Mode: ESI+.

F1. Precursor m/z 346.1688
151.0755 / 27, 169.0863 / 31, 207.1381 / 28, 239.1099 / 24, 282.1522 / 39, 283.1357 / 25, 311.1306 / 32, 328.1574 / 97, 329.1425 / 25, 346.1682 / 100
Composition C16H28NO5S+; not identified further. Observed at 3.1 min.
Peak assignments: m/z 346.1682 C16H28NO5S+ (precursor); m/z 329.1425 C16H25O5S+ (loss of NH3); m/z 328.1574 C16H26NO4S+ (loss of H2O); m/z 311.1306 C16H23O4S+ (loss of H2O + NH3); m/z 283.1357 C15H23O3S+ (loss of CH5NO2); m/z 282.1522 C15H24NO2S+ (loss of CH2O2 + H2O); m/z 239.1099 C13H19O2S+ (loss of C3H9NO3); m/z 207.1381 C13H19O2+ (loss of C3H9NO3S); m/z 169.0863 C9H13O3+ (loss of C7H15NO2S); m/z 151.0755 C9H11O2+ (loss of C7H17NO3S)

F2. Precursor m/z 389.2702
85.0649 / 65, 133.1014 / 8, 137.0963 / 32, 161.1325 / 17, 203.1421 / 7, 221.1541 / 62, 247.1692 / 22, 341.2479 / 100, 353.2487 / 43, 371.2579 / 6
Composition C24H37O4+; not identified further. Observed at 3.4 min.
Peak assignments: m/z 371.2579 C24H35O3+ (loss of H2O); m/z 353.2487 C24H33O2+ (loss of 2 H2O); m/z 341.2479 C23H33O2+ (loss of CH4O2); m/z 247.1692 C16H23O2+ (loss of C8H14O2); m/z 221.1541 C14H21O2+ (loss of C10H16O2); m/z 203.1421 C14H19O+ (loss of C10H18O3); m/z 161.1325 C12H17+; m/z 137.0963 C9H13O+; m/z 133.1014 C10H13+; m/z 85.0649 C5H9O+

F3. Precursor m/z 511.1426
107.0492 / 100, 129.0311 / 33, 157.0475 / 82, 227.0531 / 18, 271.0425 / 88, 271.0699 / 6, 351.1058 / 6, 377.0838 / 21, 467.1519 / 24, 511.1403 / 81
C21H28NaO13+; most likely C21H28O13 as [M+Na]+. No structure assigned. Likely class: Organooxygen compounds. Observed at 2.1 min.
Peak assignments: m/z 511.1403 C21H28NaO13+ (precursor); m/z 467.1519 C20H28NaO11+ (loss of CO2); m/z 377.0838 C16H18NaO9+ (loss of C5H10O4); m/z 271.0425 C9H12NaO8+; m/z 227.0531 C8H12NaO6+; m/z 157.0475 C5H10NaO4+; m/z 129.0311 C7H6NaO+; m/z 107.0492 C7H7O+

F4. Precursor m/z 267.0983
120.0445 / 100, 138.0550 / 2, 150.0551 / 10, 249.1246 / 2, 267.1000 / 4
[M+H]+ of C12H14N2O5: Aminobenzoyl-glutamate, Nc1ccc(C(=O)NC(CCC(=O)O)C(=O)O)cc1. Likely class: Carboxylic acids and derivatives. Observed at 0.5 min.
Peak assignments: m/z 267.1000 C12H15N2O5+ (precursor); m/z 150.0551 C8H8NO2+ (loss of C4H7NO3); m/z 120.0445 C7H6NO+ (*C(=O)c1ccc(N)cc1)
Structure candidates for C12H14N2O5 [M+H]+, most likely first: Aminobenzoyl-glutamate, Nc1ccc(C(=O)NC(CCC(=O)O)C(=O)O)cc1 0.93; other 0.07

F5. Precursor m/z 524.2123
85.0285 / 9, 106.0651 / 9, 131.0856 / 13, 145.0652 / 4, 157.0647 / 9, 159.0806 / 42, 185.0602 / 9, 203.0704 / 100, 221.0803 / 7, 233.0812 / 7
C25H34NO11+; most likely C25H30O11 as [M+NH4]+. No structure assigned. Observed at 2.4 min.
Peak assignments: m/z 233.0812 C13H13O4+; m/z 221.0803 C12H13O4+; m/z 203.0704 C12H11O3+; m/z 185.0602 C12H9O2+; m/z 159.0806 C11H11O+; m/z 157.0647 C11H9O+; m/z 145.0652 C10H9O+; m/z 131.0856 C10H11+; m/z 85.0285 C4H5O2+

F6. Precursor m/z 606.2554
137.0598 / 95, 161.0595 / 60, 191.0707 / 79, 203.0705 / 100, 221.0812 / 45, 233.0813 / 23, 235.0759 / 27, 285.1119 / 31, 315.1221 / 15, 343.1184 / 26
C30H40NO12+; most likely C30H36O12 as [M+NH4]+. No structure assigned. Observed at 2.3 min.
Peak assignments: m/z 343.1184 C19H19O6+; m/z 315.1221 C18H19O5+; m/z 285.1119 C17H17O4+; m/z 235.0759 C16H11O2+; m/z 233.0813 C13H13O4+; m/z 221.0812 C12H13O4+; m/z 203.0705 C12H11O3+; m/z 191.0707 C11H11O3+; m/z 161.0595 C10H9O2+; m/z 137.0598 C8H9O2+

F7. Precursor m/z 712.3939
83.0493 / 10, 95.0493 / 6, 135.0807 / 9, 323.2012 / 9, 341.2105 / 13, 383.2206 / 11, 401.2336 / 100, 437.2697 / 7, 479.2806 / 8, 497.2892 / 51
C36H58NO13+; most likely C36H54O13 as [M+NH4]+. No structure assigned. Likely class: Steroids and steroid derivatives. Observed at 2.8 min.
Peak assignments: m/z 401.2336 C24H33O5+; m/z 383.2206 C24H31O4+; m/z 341.2105 C22H29O3+; m/z 323.2012 C22H27O2+; m/z 135.0807 C9H11O+; m/z 95.0493 C6H7O+; m/z 83.0493 C5H7O+

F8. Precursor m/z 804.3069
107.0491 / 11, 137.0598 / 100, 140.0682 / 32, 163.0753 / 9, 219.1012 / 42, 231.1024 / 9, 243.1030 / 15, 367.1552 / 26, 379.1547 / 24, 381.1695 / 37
Unknown. Observed at 3.2 min.

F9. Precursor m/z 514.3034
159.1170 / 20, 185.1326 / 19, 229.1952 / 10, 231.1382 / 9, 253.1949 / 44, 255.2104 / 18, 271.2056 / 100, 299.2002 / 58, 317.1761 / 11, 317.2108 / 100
Formula only (level 4): ion C26H44NO9+; adduct uncertain. Observed at 3.0 min.
Peak assignments: m/z 317.2108 C20H29O3+ (loss of C6H15NO6); m/z 271.2056 C19H27O+; m/z 255.2104 C19H27+; m/z 253.1949 C19H25+; m/z 231.1382 C15H19O2+; m/z 229.1952 C17H25+; m/z 185.1326 C14H17+; m/z 159.1170 C12H15+

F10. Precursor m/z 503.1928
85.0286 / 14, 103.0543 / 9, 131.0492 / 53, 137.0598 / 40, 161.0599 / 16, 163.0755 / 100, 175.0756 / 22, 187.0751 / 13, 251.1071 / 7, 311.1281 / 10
Composition C26H31O10+; not identified further. Observed at 2.2 min.
Peak assignments: m/z 311.1281 C19H19O4+ (loss of C7H12O6); m/z 251.1071 C17H15O2+; m/z 187.0751 C12H11O2+; m/z 175.0756 C11H11O2+; m/z 163.0755 C10H11O2+; m/z 161.0599 C10H9O2+; m/z 137.0598 C8H9O2+; m/z 131.0492 C9H7O+; m/z 103.0543 C8H7+; m/z 85.0286 C4H5O2+

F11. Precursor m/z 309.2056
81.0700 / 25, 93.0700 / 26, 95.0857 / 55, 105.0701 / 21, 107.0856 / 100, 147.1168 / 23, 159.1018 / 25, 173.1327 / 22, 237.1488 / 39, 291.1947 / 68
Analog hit: FA 18:2;O3 | [M+H-2H2O]+ | delta +15.9949 | +O. That gives C18H29O4+. The scaffold is a hypothesis. Observed at 3.4 min.
Peak assignments: m/z 291.1947 C18H27O3+ (loss of H2O); m/z 173.1327 C13H17+ (loss of C5H12O4); m/z 147.1168 C11H15+ (loss of C7H14O4); m/z 107.0856 C8H11+; m/z 105.0701 C8H9+; m/z 95.0857 C7H11+; m/z 93.0700 C7H9+; m/z 81.0700 C6H9+

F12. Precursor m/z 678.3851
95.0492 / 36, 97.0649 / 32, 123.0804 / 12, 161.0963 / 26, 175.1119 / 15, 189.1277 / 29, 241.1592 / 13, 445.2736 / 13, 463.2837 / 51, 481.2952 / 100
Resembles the [M+NH4]+ spectrum of arvenin III (CC(C)(O)C=CC(=O)C(C)(O)C1C(O)CC2(C)C3CC=C4C(CC(OC5OC(CO)C(O)C(O)C5O)C(=O)C4(C)C)C3(C)C(=O)CC12C, m/z 696.3954); the precursor differs by -H2O. That gives C36H56NO11+. Treat the relationship as a lead only. Observed at 3.7 min.
Peak assignments: m/z 481.2952 C30H41O5+ (loss of C6H15NO6); m/z 241.1592 C17H21O+; m/z 189.1277 C13H17O+; m/z 175.1119 C12H15O+; m/z 161.0963 C11H13O+; m/z 123.0804 C8H11O+; m/z 97.0649 C6H9O+; m/z 95.0492 C6H7O+

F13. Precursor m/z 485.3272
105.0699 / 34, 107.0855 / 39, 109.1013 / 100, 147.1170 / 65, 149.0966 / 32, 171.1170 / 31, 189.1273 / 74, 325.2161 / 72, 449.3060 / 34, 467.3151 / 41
Composition C30H45O5+; not identified further. Likely class: Steroids and steroid derivatives. Observed at 4.2 min.
Peak assignments: m/z 467.3151 C30H43O4+ (loss of H2O); m/z 449.3060 C30H41O3+ (loss of 2 H2O); m/z 325.2161 C22H29O2+ (loss of C8H16O3); m/z 189.1273 C13H17O+; m/z 171.1170 C13H15+; m/z 149.0966 C10H13O+; m/z 147.1170 C11H15+; m/z 109.1013 C8H13+; m/z 107.0855 C8H11+; m/z 105.0699 C8H9+

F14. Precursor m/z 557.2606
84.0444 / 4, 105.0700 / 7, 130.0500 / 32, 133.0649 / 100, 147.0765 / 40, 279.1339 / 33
Composition C28H37N4O8+; not identified further. Likely class: Carboxylic acids and derivatives. Observed at 1.4 min.
Peak assignments: m/z 279.1339 C14H19N2O4+; m/z 147.0765 C5H11N2O3+; m/z 133.0649 C9H9O+; m/z 130.0500 C5H8NO3+; m/z 105.0700 C8H9+
Structure candidates for C14H18N2O4 [2M+H]+, most likely first: NC(CCC(=O)NC1CCOc2ccccc21)C(=O)O (in silico) 0.12; NC(=O)CCC(NCC=Cc1ccc(O)cc1)C(=O)O (in silico) 0.06; other 0.82

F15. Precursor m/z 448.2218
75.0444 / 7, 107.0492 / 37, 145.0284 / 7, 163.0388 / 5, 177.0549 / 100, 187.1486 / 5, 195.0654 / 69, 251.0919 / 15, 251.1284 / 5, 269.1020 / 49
Unknown. Observed at 1.9 min.

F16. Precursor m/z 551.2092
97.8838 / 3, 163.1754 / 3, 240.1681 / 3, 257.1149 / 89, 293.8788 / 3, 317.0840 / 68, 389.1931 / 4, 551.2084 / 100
Composition C25H36NaO12+; not identified further. Observed at 3.0 min.
Peak assignments: m/z 551.2084 C25H36NaO12+ (precursor); m/z 389.1931 C20H30NaO6+ (loss of C5H6O6); m/z 317.0840 C11H18NaO9+; m/z 257.1149 C14H18NaO3+

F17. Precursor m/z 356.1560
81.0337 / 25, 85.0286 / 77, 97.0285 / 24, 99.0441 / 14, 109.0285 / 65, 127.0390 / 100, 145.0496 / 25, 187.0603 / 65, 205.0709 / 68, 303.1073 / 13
C13H26NO10+; most likely C13H22O10 as [M+NH4]+. No structure assigned. Observed at 0.8 min.
Peak assignments: m/z 303.1073 C13H19O8+ (loss of 2 H2O + NH3); m/z 205.0709 C8H13O6+ (loss of C5H13NO4); m/z 187.0603 C8H11O5+ (loss of C5H15NO5); m/z 145.0496 C6H9O4+; m/z 127.0390 C6H7O3+; m/z 109.0285 C6H5O2+; m/z 99.0441 C5H7O2+; m/z 97.0285 C5H5O2+; m/z 85.0286 C4H5O2+; m/z 81.0337 C5H5O+

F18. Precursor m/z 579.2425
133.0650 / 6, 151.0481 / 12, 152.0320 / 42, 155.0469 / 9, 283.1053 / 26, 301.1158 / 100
Composition C28H36N4NaO8+; not identified further. This ion alone may not settle the call. Observed at 1.4 min.
Peak assignments: m/z 155.0469 C9H8NaO+; m/z 152.0320 C5H7NNaO3+; m/z 151.0481 C5H8N2NaO2+; m/z 133.0650 C9H9O+

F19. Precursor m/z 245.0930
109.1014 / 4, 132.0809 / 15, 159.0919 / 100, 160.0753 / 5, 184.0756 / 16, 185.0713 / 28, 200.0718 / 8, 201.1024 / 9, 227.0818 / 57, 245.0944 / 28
Composition C13H13N2O3+; not identified further. Observed at 2.5 min.
Peak assignments: m/z 245.0944 C13H13N2O3+ (precursor); m/z 227.0818 C13H11N2O2+ (loss of H2O); m/z 201.1024 C12H13N2O+ (loss of CO2); m/z 200.0718 C12H10NO2+ (loss of CH3NO); m/z 185.0713 C11H9N2O+ (loss of C2H4O2); m/z 184.0756 C12H10NO+ (loss of CH3NO2); m/z 160.0753 C10H10NO+ (loss of C3H3NO2); m/z 159.0919 C10H11N2+ (loss of C3H2O3); m/z 132.0809 C9H10N+ (loss of C4H3NO3)

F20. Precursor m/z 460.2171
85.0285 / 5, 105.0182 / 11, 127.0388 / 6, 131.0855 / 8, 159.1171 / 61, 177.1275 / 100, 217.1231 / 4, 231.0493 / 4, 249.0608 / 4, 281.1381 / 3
Composition C19H35NNaO10+; not identified further. This ion alone may not settle the call. Observed at 2.6 min.
Peak assignments: m/z 249.0608 C9H13O8+; m/z 231.0493 C9H11O7+; m/z 217.1231 C14H17O2+; m/z 177.1275 C12H17O+; m/z 159.1171 C12H15+; m/z 131.0855 C10H11+; m/z 127.0388 C6H7O3+; m/z 105.0182 C3H5O4+; m/z 85.0285 C4H5O2+

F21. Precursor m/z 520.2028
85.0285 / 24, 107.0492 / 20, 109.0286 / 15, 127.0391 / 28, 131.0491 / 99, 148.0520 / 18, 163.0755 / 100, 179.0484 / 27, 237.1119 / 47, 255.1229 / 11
C22H34NO13+; most likely C22H30O13 as [M+NH4]+. No structure assigned. Observed at 2.1 min.
Peak assignments: m/z 255.1229 C13H19O5+; m/z 237.1119 C13H17O4+; m/z 179.0484 C13H7O+; m/z 163.0755 C10H11O2+; m/z 148.0520 C9H8O2+•; m/z 131.0491 C9H7O+; m/z 127.0391 C6H7O3+; m/z 109.0286 C6H5O2+; m/z 107.0492 C7H7O+; m/z 85.0285 C4H5O2+
Structure candidates for C22H30O13 [M+NH4]+, most likely first: COc1cc(C=CCO)ccc1OC(CO)COC1OC(COC(=O)CC(=O)O)C(O)C(O)C1O (in silico) 0.15; other 0.85

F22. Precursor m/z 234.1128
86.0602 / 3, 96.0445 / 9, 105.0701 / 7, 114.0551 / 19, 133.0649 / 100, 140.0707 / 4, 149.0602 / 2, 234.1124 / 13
Composition C13H16NO3+; not identified further. Observed at 2.1 min.
Peak assignments: m/z 234.1124 C13H16NO3+ (precursor); m/z 140.0707 C7H10NO2+ (loss of C6H6O); m/z 133.0649 C9H9O+ (loss of C4H7NO2); m/z 114.0551 C5H8NO2+ (loss of C8H8O); m/z 105.0701 C8H9+ (loss of C5H7NO3); m/z 96.0445 C5H6NO+ (loss of C8H10O2)
Structure candidates, most likely first: 4-hydroxy-1-(2-hydroxy-3-phenoxypropyl)pyrrolidin-2-one, O=C1CC(O)CN1CC(O)COc1ccccc1 as [M+H-H2O]+ 0.24; O=C1CC(O)CN1Cc1ccc2c(c1)CCO2 as [M+H]+ 0.06; other 0.70

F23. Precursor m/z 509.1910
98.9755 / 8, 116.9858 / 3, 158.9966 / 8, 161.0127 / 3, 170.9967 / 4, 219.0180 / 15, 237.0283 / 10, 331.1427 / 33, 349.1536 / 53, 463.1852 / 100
Not annotated. Observed at 3.1 min.

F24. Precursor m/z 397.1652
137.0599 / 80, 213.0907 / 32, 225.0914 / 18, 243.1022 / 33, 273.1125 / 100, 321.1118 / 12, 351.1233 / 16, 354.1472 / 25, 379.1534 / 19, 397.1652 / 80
Composition C23H25O6+; not identified further. Observed at 3.0 min.
Peak assignments: m/z 397.1652 C23H25O6+ (precursor); m/z 379.1534 C23H23O5+ (loss of H2O); m/z 354.1472 C21H22O5+•; m/z 351.1233 C21H19O5+ (loss of C2H6O); m/z 321.1118 C20H17O4+ (loss of C3H8O2); m/z 273.1125 C16H17O4+ (loss of C7H8O2); m/z 243.1022 C15H15O3+ (loss of C8H10O3); m/z 225.0914 C15H13O2+ (loss of C8H12O4); m/z 213.0907 C14H13O2+ (loss of C9H12O4); m/z 137.0599 C8H9O2+

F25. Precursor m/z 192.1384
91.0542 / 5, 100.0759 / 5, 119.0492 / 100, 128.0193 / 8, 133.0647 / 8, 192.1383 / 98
Composition C12H18NO+; not identified further. Likely class: Benzene and substituted derivatives. Observed at 3.8 min.
Peak assignments: m/z 192.1383 C12H18NO+ (precursor); m/z 133.0647 C9H9O+ (loss of C3H9N); m/z 119.0492 C8H7O+ (loss of C4H11N); m/z 100.0759 C5H10NO+ (loss of C7H8); m/z 91.0542 C7H7+ (loss of C5H11NO)

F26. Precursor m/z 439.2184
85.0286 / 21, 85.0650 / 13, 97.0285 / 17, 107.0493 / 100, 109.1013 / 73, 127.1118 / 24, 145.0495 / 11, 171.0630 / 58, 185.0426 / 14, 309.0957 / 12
Composition C19H35O11+; not identified further. This ion alone may not settle the call. Observed at 1.9 min.
Peak assignments: m/z 145.0495 C6H9O4+; m/z 127.1118 C8H15O+; m/z 109.1013 C8H13+; m/z 107.0493 C7H7O+; m/z 97.0285 C5H5O2+; m/z 85.0650 C5H9O+; m/z 85.0286 C4H5O2+

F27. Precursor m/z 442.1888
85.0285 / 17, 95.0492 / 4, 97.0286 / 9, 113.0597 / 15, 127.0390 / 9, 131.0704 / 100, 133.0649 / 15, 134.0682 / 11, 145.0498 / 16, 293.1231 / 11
C17H32NO12+; most likely C17H28O12 as [M+NH4]+. No structure assigned. Observed at 0.6 min.
Peak assignments: m/z 293.1231 C12H21O8+ (loss of C5H11NO4); m/z 145.0498 C6H9O4+; m/z 133.0649 C9H9O+; m/z 131.0704 C6H11O3+; m/z 127.0390 C6H7O3+; m/z 113.0597 C6H9O2+; m/z 97.0286 C5H5O2+; m/z 95.0492 C6H7O+; m/z 85.0285 C4H5O2+

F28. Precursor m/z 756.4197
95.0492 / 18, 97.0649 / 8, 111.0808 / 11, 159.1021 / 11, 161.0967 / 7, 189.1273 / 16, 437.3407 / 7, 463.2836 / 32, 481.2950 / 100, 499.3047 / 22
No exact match. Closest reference: Cucurbitacin B 2-O-beta-D-glucoside, CC(=O)OC(C)(C)C=CC(=O)C(C)(O)C1C(O)CC2(C)C3CC=C4C(CC(OC5OC(CO)C(O)C(O)C5O)C(=O)C4(C)C)C3(C)C(=O)CC12C ([M+NH4]+ 738.4059), shifted by +18.0106 (+H2O). Ion formula C38H62NO14+. Treat the relationship as a lead only. Observed at 3.7 min.
Peak assignments: m/z 499.3047 C30H43O6+; m/z 189.1273 C13H17O+; m/z 161.0967 C11H13O+; m/z 111.0808 C7H11O+; m/z 97.0649 C6H9O+; m/z 95.0492 C6H7O+

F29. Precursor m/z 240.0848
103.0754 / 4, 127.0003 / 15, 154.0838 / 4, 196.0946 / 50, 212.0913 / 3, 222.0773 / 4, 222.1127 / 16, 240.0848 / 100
C9H15NNaO5+; most likely C9H15NO5 as [M+Na]+. No structure assigned. Likely class: Carboxylic acids and derivatives. Observed at 1.9 min.
Peak assignments: m/z 240.0848 C9H15NNaO5+ (precursor); m/z 196.0946 C8H15NNaO3+ (loss of CO2); m/z 154.0838 C6H13NNaO2+ (loss of C3H2O3); m/z 127.0003 C3H4NaO4+ (loss of C6H11NO); m/z 103.0754 C5H11O2+ (loss of C4H4NNaO3)
Structure candidates for C9H15NO5 [M+Na]+, most likely first: 2-[(2-carboxyacetyl)amino]-3-methylpentanoic acid, CCC(C)C(NC(=O)CC(=O)O)C(=O)O (in silico) 0.09; 2-[(2-carboxyacetyl)amino]-4-methylpentanoic acid, CC(C)CC(NC(=O)CC(=O)O)C(=O)O (in silico) 0.07; other 0.84

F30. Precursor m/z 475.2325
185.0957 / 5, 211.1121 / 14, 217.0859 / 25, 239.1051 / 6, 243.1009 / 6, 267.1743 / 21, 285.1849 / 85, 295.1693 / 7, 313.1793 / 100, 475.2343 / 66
Composition C26H35O8+; not identified further. Observed at 3.2 min.
Peak assignments: m/z 475.2343 C26H35O8+ (precursor); m/z 313.1793 C20H25O3+ (loss of C6H10O5); m/z 295.1693 C20H23O2+ (loss of C6H12O6); m/z 285.1849 C19H25O2+ (loss of C7H10O6); m/z 267.1743 C19H23O+; m/z 243.1009 C15H15O3+; m/z 217.0859 C13H13O3+; m/z 211.1121 C15H15O+; m/z 185.0957 C13H13O+

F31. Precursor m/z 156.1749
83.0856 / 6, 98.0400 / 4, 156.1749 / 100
Composition C10H22N+; not identified further. Observed at 1.8 min.
Peak assignments: m/z 156.1749 C10H22N+ (precursor); m/z 83.0856 C6H11+ (loss of C4H11N)

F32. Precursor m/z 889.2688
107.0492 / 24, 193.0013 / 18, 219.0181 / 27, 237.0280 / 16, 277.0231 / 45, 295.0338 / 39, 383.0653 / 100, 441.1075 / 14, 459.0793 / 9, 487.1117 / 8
Unknown. Observed at 1.6 min.

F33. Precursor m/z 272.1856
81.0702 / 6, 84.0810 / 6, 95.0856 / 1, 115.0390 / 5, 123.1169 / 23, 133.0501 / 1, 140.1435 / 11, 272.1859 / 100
Composition C14H26NO4+; not identified further. Observed at 1.9 min.
Peak assignments: m/z 272.1859 C14H26NO4+ (precursor); m/z 140.1435 C9H18N+ (loss of C5H8O4); m/z 133.0501 C5H9O4+ (loss of C9H17N); m/z 123.1169 C9H15+ (loss of C5H11NO4); m/z 115.0390 C5H7O3+ (loss of C9H19NO); m/z 95.0856 C7H11+ (loss of C7H15NO4); m/z 84.0810 C5H10N+ (loss of C9H16O4); m/z 81.0702 C6H9+ (loss of C8H17NO4)

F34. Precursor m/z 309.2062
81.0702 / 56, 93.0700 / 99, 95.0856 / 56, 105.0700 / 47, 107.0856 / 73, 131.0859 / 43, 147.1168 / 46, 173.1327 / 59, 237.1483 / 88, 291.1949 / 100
Composition C18H29O4+; not identified further. Observed at 3.8 min.
Peak assignments: m/z 291.1949 C18H27O3+ (loss of H2O); m/z 237.1483 C14H21O3+ (loss of C4H8O); m/z 173.1327 C13H17+ (loss of C5H12O4); m/z 147.1168 C11H15+ (loss of C7H14O4); m/z 131.0859 C10H11+ (loss of C8H18O4); m/z 107.0856 C8H11+; m/z 105.0700 C8H9+; m/z 95.0856 C7H11+; m/z 93.0700 C7H9+; m/z 81.0702 C6H9+

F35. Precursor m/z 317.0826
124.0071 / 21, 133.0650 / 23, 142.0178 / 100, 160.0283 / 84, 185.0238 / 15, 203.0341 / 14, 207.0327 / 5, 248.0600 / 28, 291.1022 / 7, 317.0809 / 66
Unknown. Observed at 1.4 min.

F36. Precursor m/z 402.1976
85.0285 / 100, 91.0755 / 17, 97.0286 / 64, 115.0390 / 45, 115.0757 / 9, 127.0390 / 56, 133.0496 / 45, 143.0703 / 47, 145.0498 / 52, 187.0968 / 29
C15H32NO11+; most likely C15H28O11 as [M+NH4]+. No structure assigned. Observed at 0.6 min.
Peak assignments: m/z 187.0968 C9H15O4+; m/z 145.0498 C6H9O4+; m/z 143.0703 C7H11O3+; m/z 133.0496 C5H9O4+; m/z 127.0390 C6H7O3+; m/z 115.0757 C6H11O2+; m/z 115.0390 C5H7O3+; m/z 97.0286 C5H5O2+; m/z 91.0755 C4H11O2+; m/z 85.0285 C4H5O2+

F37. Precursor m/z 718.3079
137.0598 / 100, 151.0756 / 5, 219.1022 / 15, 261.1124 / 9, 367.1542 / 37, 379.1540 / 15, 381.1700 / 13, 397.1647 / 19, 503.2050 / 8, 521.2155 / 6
C36H48NO14+; most likely C36H44O14 as [M+NH4]+. No structure assigned. Observed at 3.0 min.
Peak assignments: m/z 521.2155 C30H33O8+ (loss of C6H15NO6); m/z 397.1647 C23H25O6+; m/z 381.1700 C23H25O5+; m/z 379.1540 C23H23O5+; m/z 367.1542 C22H23O5+; m/z 261.1124 C15H17O4+; m/z 219.1022 C13H15O3+; m/z 151.0756 C9H11O2+; m/z 137.0598 C8H9O2+

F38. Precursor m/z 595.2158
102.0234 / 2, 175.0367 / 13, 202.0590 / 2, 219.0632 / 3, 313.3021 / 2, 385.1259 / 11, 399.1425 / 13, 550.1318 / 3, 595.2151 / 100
C30H36NaO11+; most likely C30H36O11 as [M+Na]+. No structure assigned. Observed at 2.6 min.
Peak assignments: m/z 595.2151 C30H36NaO11+ (precursor); m/z 385.1259 C19H22NaO7+; m/z 219.0632 C10H12NaO4+; m/z 202.0590 C10H11NaO3+•; m/z 175.0367 C8H8NaO3+
Structure candidates for C30H36O11 [M+Na]+, most likely first: COc1cc(C(O)C(CO)Oc2ccc(C(O)C(CO)Oc3ccc(C=CCO)cc3OC)cc2OC)ccc1O (in silico) 0.13; COc1cc(C(O)C(CO)Oc2c(OC)cc(C3Oc4c(O)cc(CCCO)cc4C3CO)cc2OC)ccc1O (in silico) 0.06; COc1cc(C(O)C(CO)Oc2ccc(C3OC(c4ccc(O)c(OC)c4)C(CO)C3CO)cc2OC)ccc1O 0.03; COc1ccc(C(O)C(CO)Oc2c(OC)cc(C3Oc4c(O)cc(CCCO)cc4C3CO)cc2OC)cc1O 0.03; other 0.75

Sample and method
Species: Cucumis melo
Mass spectrometer: Q Exactive
This injection: material: root; treatment: uninoculated control
Dataset: bacterized plants
